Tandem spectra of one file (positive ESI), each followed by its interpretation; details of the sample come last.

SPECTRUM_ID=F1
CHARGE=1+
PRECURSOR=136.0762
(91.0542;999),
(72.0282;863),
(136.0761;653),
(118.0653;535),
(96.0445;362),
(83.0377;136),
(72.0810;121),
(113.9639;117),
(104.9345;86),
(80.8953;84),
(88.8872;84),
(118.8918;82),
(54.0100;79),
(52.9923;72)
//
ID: The ion is C8H10NO+. Retention time: 11 s.
Fragment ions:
  91.0542 = C7H7+
  96.0445 = C5H6NO+
  118.0653 = C8H8N+
  136.0761 = precursor

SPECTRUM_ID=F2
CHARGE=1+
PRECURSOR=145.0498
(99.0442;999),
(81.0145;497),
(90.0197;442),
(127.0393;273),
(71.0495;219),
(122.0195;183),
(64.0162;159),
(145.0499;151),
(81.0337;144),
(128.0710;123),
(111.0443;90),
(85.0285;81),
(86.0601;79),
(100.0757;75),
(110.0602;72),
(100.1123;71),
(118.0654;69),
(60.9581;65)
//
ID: The ion is C6H9O4+. Retention time: 15 s.
Fragment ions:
  71.0495 = C4H7O+
  81.0337 = C5H5O+
  85.0285 = C4H5O2+
  99.0442 = C5H7O2+
  127.0393 = C6H7O3+
  145.0499 = precursor

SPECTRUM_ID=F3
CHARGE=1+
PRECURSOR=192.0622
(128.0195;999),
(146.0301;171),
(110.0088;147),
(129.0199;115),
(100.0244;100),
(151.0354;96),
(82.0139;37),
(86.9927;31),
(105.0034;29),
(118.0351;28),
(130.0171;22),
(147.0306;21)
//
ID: Not annotated. Retention time: 25 s.

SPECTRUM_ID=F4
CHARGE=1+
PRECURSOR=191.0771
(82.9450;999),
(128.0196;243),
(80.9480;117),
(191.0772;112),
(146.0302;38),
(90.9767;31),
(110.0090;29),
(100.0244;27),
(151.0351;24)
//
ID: No annotation. Retention time: 27 s.

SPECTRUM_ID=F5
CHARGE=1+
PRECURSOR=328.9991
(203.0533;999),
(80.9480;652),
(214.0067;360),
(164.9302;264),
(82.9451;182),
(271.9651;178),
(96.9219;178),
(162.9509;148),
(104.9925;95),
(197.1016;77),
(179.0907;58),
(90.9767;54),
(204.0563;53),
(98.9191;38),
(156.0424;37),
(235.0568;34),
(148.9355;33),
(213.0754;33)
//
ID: Unknown. Retention time: 29 s.

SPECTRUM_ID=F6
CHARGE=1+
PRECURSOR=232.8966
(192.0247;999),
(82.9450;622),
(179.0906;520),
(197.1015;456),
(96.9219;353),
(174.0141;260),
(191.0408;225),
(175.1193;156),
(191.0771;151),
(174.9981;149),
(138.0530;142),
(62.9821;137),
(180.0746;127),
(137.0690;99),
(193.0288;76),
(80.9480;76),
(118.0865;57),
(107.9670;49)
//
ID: Not annotated. Retention time: 30 s.

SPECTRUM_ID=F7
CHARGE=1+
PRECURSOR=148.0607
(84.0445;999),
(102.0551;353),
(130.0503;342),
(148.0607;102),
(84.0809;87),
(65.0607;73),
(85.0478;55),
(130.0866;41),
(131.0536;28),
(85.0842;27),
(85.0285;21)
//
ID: [M+H]+, C5H9NO4, NC(CCC(=O)O)C(=O)O, glutamic acid [level 2]. Retention time: 31 s.
Fragment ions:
  84.0445 = C4H6NO+
  85.0285 = C4H5O2+
  102.0551 = C4H8NO2+
  130.0503 = C5H8NO3+
  148.0607 = precursor

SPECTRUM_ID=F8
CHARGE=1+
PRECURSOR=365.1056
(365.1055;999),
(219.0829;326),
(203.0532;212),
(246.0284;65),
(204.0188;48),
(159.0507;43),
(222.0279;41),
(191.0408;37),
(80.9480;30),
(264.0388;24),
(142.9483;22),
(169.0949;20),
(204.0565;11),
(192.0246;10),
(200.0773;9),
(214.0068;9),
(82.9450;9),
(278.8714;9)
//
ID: No confident match or formula. Retention time: 32 s.

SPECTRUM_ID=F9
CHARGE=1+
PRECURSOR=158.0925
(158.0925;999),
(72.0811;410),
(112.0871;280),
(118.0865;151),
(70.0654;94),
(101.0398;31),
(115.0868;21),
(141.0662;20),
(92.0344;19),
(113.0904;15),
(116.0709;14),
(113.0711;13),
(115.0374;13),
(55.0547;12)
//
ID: The ion is C6H12N3O2+. Retention time: 39 s.
Fragment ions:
  70.0654 = C4H8N+
  72.0811 = C4H10N+
  112.0871 = C5H10N3+
  115.0868 = C5H11N2O+
  118.0865 = C5H12NO2+
  141.0662 = C6H9N2O2+
  158.0925 = precursor

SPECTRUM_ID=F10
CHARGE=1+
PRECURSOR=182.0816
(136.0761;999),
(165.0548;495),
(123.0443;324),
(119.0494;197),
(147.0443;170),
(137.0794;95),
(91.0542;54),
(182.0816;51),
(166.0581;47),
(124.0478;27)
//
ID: [M+H]+ of Tyrosine (C9H11NO3); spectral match. NC(Cc1ccc(O)cc1)C(=O)O. Compound class: Carboxylic acids and derivatives. Retention time: 42 s.
Fragment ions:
  91.0542 = C7H7+
  119.0494 = C8H7O+
  123.0443 = C7H7O2+
  136.0761 = C8H10NO+
  147.0443 = C9H7O2+
  165.0548 = C9H9O3+
  182.0816 = precursor

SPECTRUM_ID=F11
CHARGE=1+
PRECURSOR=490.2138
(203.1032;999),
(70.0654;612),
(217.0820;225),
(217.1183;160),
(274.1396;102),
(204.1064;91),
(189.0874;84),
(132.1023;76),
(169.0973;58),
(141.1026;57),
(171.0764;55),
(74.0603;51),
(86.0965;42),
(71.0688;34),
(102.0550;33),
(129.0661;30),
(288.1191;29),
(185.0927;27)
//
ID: Likely formula C19H31N5O10 ([M+H]+, ion C19H32N5O10+). Likely class: Polypeptides. Retention time: 42 s.
Fragment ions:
  70.0654 = C4H8N+
  74.0603 = C3H8NO+
  86.0965 = C5H12N+
  132.1023 = C6H14NO2+
  141.1026 = C7H13N2O+
  169.0973 = C8H13N2O2+
  171.0764 = C7H11N2O3+
  189.0874 = C7H13N2O4+
  203.1032 = C8H15N2O4+
  217.0820 = C8H13N2O5+
  217.1183 = C9H17N2O4+
  274.1396 = C11H20N3O5+

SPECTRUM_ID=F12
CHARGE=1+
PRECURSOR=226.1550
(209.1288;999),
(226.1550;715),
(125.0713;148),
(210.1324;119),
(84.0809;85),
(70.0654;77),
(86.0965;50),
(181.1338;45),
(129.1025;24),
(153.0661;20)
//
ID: Likely formula C11H19N3O2 ([M+H]+, ion C11H20N3O2+). Likely class: Carboxylic acids and derivatives. Retention time: 42 s.
Fragment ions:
  70.0654 = C4H8N+
  84.0809 = C5H10N+
  86.0965 = C5H12N+
  125.0713 = C6H9N2O+
  181.1338 = C10H17N2O+
  209.1288 = C11H17N2O2+
  226.1550 = precursor
Ranked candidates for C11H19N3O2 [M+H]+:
  0.40 NCCCCC1NC(=O)C2CCCN2C1=O
  0.60 something else

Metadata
Sample origin: Staphylococcus aureus
Acquired on: Q Exactive
Preparation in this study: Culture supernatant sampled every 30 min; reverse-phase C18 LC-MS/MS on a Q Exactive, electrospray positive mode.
Sample metadata: method: C18 reverse phase, positive ESI, Q Exactive; medium: RPMI + 10% LB; material: culture supernatant; time: 150 min; strain: USA300
Title: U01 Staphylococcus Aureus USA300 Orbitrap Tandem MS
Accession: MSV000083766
